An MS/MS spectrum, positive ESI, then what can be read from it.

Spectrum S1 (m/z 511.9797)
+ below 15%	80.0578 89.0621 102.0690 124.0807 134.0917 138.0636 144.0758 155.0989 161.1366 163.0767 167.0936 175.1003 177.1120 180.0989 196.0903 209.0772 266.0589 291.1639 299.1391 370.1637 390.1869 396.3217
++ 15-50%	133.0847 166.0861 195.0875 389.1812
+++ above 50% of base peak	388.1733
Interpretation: No confident match or formula. tR 4.4 min.

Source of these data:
Species: Homo sapiens
Acquired on: maXis
Preparation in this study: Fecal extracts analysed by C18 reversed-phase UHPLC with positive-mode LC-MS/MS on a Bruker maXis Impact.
Time: baseline
Treatment: baseline before ketone supplementation
Method: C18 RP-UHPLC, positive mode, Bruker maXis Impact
Material: feces
Title: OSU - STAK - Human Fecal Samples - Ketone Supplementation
Keywords: fecal, ketone, human
Accession: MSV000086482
